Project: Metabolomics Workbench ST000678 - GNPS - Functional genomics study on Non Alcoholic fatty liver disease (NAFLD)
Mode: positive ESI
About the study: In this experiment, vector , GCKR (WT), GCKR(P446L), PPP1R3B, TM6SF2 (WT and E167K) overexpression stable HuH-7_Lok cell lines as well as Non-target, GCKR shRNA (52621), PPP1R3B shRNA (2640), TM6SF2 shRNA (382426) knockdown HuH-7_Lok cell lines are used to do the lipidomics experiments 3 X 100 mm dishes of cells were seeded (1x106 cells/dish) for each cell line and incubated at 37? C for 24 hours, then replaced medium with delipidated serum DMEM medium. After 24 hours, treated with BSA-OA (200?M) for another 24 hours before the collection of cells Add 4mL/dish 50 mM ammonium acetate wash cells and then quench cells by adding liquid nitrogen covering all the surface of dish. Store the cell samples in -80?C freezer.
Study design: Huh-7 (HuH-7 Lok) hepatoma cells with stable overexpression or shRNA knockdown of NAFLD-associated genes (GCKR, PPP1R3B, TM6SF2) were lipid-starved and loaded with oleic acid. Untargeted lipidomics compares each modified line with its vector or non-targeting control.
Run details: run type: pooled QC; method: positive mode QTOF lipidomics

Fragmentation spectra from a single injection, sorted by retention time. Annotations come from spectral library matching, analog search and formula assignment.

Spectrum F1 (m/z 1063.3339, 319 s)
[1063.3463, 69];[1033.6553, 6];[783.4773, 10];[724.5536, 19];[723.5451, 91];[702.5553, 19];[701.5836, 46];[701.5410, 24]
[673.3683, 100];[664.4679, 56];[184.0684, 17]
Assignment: Not annotated.

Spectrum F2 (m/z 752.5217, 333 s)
[752.5202, 100] C40H76NNaO8P+ (precursor);[693.4479, 14] C37H67NaO8P+ loss of C3H9N;[569.4513, 11];[547.4733, 2] C35H63O4+;[146.9802, 1]
Assignment: Ion C40H76NNaO8P+, likely [M+Na]+ of C40H76NO8P; structure open. Class: Glycerophospholipids.

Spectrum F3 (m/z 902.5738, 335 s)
[902.5743, 44] C47H85NO13P+ (precursor);[885.5528, 18] C47H82O13P+ loss of NH3;[625.5203, 100] C41H69O4+;[339.2888, 5] C21H39O3+
Assignment: Ion C47H85NO13P+, likely [M+NH4]+ of C47H81O13P; structure open. Class: Glycerophospholipids.

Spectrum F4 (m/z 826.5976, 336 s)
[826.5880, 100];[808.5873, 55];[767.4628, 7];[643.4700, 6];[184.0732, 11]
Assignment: Not annotated.

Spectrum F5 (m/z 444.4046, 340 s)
[427.4256, 3];[427.3793, 100] C26H51O4+ loss of NH3;[315.2549, 17];[297.2398, 12];[203.1292, 4];[185.1173, 62] C10H17O3+;[139.1097, 7];[121.0996, 6]
Assignment: Ion C26H54NO4+, likely [M+NH4]+ of C26H50O4; structure open.
Ranked candidates for C26H50O4 [M+NH4]+: Dioctyl sebacate, CCCCCCCCOC(=O)CCCCCCCCC(=O)OCCCCCCCC (30%) | bis (2ethylhexyl) sebacate, CCCCC(CC)COC(=O)CCCCCCCCC(=O)OCC(CC)CCCC (9%) | bis(6-methylheptyl) decanedioate, CC(C)CCCCCOC(=O)CCCCCCCCC(=O)OCCCCCC(C)C (7%) | none of these (54%)

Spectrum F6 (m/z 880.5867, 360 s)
[880.5891, 21] C45H87NO13P+ (precursor);[863.5650, 15] C45H84O13P+ loss of NH3;[603.5345, 100] C39H71O4+
Assignment: Ion C45H87NO13P+, likely [M+NH4]+ of C45H83O13P; structure open. Class: Glycerophospholipids.

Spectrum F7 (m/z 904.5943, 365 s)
[904.5871, 27] C47H87NO13P+ (precursor);[887.5652, 19] C47H84O13P+ loss of NH3;[627.5349, 100] C41H71O4+;[341.3029, 5] C21H41O3+
Assignment: Ion C47H87NO13P+, likely [M+NH4]+ of C47H83O13P; structure open.

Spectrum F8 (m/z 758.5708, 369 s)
[758.5681, 100] C42H81NO8P+ (precursor);[756.1508, 6];[575.5021, 1];[502.3278, 1];[496.3391, 3] C24H51NO7P+;[185.1669, 2];[185.0659, 1];[184.9608, 2]
[184.8559, 2];[184.0723, 32] C5H15NO4P+;[124.9997, 3] C2H6O4P+;[86.0974, 1]
Assignment: PC 34:2, C42H80NO8P, [M+H]+; phosphatidylcholine by its class-specific fragments.

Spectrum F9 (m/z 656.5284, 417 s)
[656.5244, 100] C41H70NO5+ (precursor);[639.4961, 46] C41H67O5+ loss of NH3;[621.4924, 72];[621.4481, 5];[621.4063, 3];[591.3922, 3];[591.3746, 2];[579.3490, 3]
[385.2755, 6] C25H37O3+;[361.2745, 5] C23H37O3+;[359.2616, 6];[339.2917, 4];[337.2686, 39];[335.2649, 11];[311.2558, 16];[309.0481, 9]
[287.2329, 4];[285.2169, 6];[281.0033, 3];[267.2076, 12];[253.2039, 4];[229.1455, 2];[199.1531, 3];[149.1322, 2]
[133.1047, 3];[129.0729, 2];[81.0739, 3]
Assignment: diacylglycerol; DG 16:1_22:6; C41H66O5; [M+NH4]+.

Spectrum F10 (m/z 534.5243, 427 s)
[534.5258, 100] C35H68NO2+ (precursor);[516.5151, 12] C35H66NO+ loss of H2O;[504.5159, 3] C34H66NO+ loss of CH2O;[282.2795, 10] C18H36NO+;[264.2689, 70] C18H34N+;[252.2679, 6] C17H34N+
Assignment: Ion formula C35H68NO2+; adduct and structure open. Class: Sphingolipids.

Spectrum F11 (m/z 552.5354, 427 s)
[552.5364, 30] C35H70NO3+ (precursor);[534.5250, 100] C35H68NO2+ loss of H2O;[516.5153, 24] C35H66NO+ loss of 2 H2O;[504.5147, 8] C34H66NO+ loss of CH4O2;[282.2795, 21] C18H36NO+;[270.2792, 3];[264.2688, 99] C18H34N+;[252.2685, 14] C17H34N+
Assignment: ceramide; Cer 18:1;O2/17:0; C35H69NO3; [M+H]+.

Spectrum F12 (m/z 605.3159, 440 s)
[605.3148, 100] C33H51O6P2+ (precursor);[603.3839, 2];[549.2540, 9];[493.1906, 6];[437.1284, 2];[417.1583, 2];[399.1489, 2];[361.0973, 3]
[353.1877, 2];[343.0864, 5];[335.1776, 31] C19H28O3P+;[305.0334, 2];[297.1259, 6];[287.0248, 1];[281.1300, 1];[279.1148, 34] C15H20O3P+
[271.2061, 16] C19H27O+;[243.1747, 3] C17H23O+;[241.0625, 4];[225.0671, 1];[223.0520, 12] C11H12O3P+;[215.1427, 6] C15H19O+;[213.1640, 3] C16H21+;[205.0414, 2]
[193.0410, 2];[159.0804, 2] C11H11O+;[147.1168, 1]
Assignment: Formula C33H50O6P2, ion [M+H]+. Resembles Bis (2,4-di-tert-butylphenyl) pentaerythritol diphosphite (CC(C)(C)c1ccc(OP2OCC3(CO2)COP(Oc2ccc(C(C)(C)C)cc2C(C)(C)C)OC3)c(C(C)(C)C)c1) but not peak for peak; possibly an isomer.

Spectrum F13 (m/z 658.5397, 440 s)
[658.5388, 100] C41H72NO5+ (precursor);[641.5103, 61] C41H69O5+ loss of NH3;[623.4998, 92] C41H67O4+ loss of H2O + NH3;[361.2721, 4] C23H37O3+;[359.2574, 6] C23H35O3+;[339.2894, 40] C21H39O3+;[337.2734, 29] C21H37O3+;[311.2527, 3]
[287.2370, 6] C20H31O+;[285.2226, 8] C20H29O+;[269.2261, 4];[267.2141, 5]
Assignment: DG 38:6, C41H68O5, [M+NH4]+; diacylglycerol by its class-specific fragments.

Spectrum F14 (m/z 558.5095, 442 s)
[558.5080, 20] C33H68NO5+ (precursor);[541.4854, 5] C33H65O5+ loss of NH3;[523.4691, 100] C33H63O4+ loss of H2O + NH3;[313.2738, 22] C19H37O3+;[285.2408, 20] C17H33O3+
Assignment: Fragments are those of a diacylglycerol. Mass fits DG 14:0_16:0, C33H64O5, as [M+NH4]+. Branching and the place of the chain on the backbone are not determined.

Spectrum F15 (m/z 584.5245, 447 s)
[584.5251, 45] C35H70NO5+ (precursor);[567.4996, 8] C35H67O5+ loss of NH3;[549.4888, 100] C35H65O4+ loss of H2O + NH3;[339.2891, 26] C21H39O3+;[313.2740, 23] C19H37O3+;[311.2579, 21] C19H35O3+;[285.2427, 22] C17H33O3+
Assignment: diacylglycerol; DG 32:1; C35H66O5; [M+NH4]+.

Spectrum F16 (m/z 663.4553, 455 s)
[663.4540, 100] C42H64O4P+ (precursor);[607.3926, 72] C38H56O4P+ loss of C4H8;[551.3295, 55] C34H48O4P+;[495.2664, 46] C30H40O4P+;[439.2032, 16] C26H32O4P+;[383.1412, 6] C22H24O4P+;[327.0783, 2]
Assignment: Level 2: Tris(2,4-di-tert-butylphenyl)phosphate | C42H63O4P | [M+H]+ | CC(C)(C)c1ccc(OP(=O)(Oc2ccc(C(C)(C)C)cc2C(C)(C)C)Oc2ccc(C(C)(C)C)cc2C(C)(C)C)c(C(C)(C)C)c1

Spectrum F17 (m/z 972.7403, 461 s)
[972.7341, 100] C54H102NO13+ (precursor);[954.7277, 73] C54H100NO12+ loss of H2O;[912.6408, 3];[792.6659, 3];[648.6324, 10];[630.6198, 62] C42H80NO2+;[612.6089, 8] C42H78NO+;[264.2688, 9] C18H34N+
Assignment: Hex2Cer 18:1;O2/24:1, C54H101NO13, [M+H]+ (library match). Double-bond positions are not determined.

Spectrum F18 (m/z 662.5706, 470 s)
[662.5749, 100] C41H76NO5+ (precursor);[645.5452, 54] C41H73O5+ loss of NH3;[644.5989, 5];[627.5331, 88] C41H71O4+ loss of H2O + NH3;[365.3057, 8] C23H41O3+;[363.2872, 24] C23H39O3+;[339.2902, 33] C21H39O3+;[337.2741, 9] C21H37O3+
[289.2519, 7] C20H33O+
Assignment: Lipid: DG 18:1_20:3 (C41H72O5, [M+NH4]+). Double-bond positions are not determined.

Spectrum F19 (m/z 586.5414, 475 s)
[586.5392, 18] C35H72NO5+ (precursor);[569.5107, 4] C35H69O5+ loss of NH3;[551.5035, 100] C35H67O4+ loss of H2O + NH3;[313.2743, 33] C19H37O3+
Assignment: Head-group and chain ions give diacylglycerol: DG 16:0_16:0, C35H68O5, [M+NH4]+. The spectrum gives chain length, not branching or attachment site.

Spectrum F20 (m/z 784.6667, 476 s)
[784.6625, 62] C46H90NO8+ (precursor);[766.6542, 100] C46H88NO7+ loss of H2O;[622.6110, 5] C40H80NO3+;[604.6035, 43] C40H78NO2+;[586.5889, 11] C40H76NO+;[264.2686, 20] C18H34N+
Assignment: Ion C46H90NO8+, likely [M+H]+ of C46H89NO8; structure open. Class: Sphingolipids.

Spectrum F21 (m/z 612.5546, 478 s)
[612.5568, 31] C37H74NO5+ (precursor);[595.5311, 10] C37H71O5+ loss of NH3;[577.5195, 100] C37H69O4+ loss of H2O + NH3;[339.2902, 54] C21H39O3+;[313.2743, 55] C19H37O3+
Assignment: Fragments are those of a diacylglycerol. Mass fits DG 16:0_18:1, C37H70O5, as [M+NH4]+. Double-bond positions are not determined.

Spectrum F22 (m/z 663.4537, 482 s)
[663.4547, 100] C42H64O4P+ (precursor);[646.5534, 3];[628.5382, 6];[607.3889, 37] C38H56O4P+ loss of C4H8;[551.3293, 26] C34H48O4P+;[495.2662, 26] C30H40O4P+;[439.2042, 7] C26H32O4P+;[383.1413, 1] C22H24O4P+
[341.3055, 1];[340.2910, 2];[339.2880, 1]
Assignment: C42H63O4P, seen as [M+H]+. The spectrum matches Tris(2,4-di-tert-butylphenyl)phosphate, CC(C)(C)c1ccc(OP(=O)(Oc2ccc(C(C)(C)C)cc2C(C)(C)C)Oc2ccc(C(C)(C)C)cc2C(C)(C)C)c(C(C)(C)C)c1 (MSI level 2). (Organic acids and derivatives > Organic phosphoric acids and derivatives)
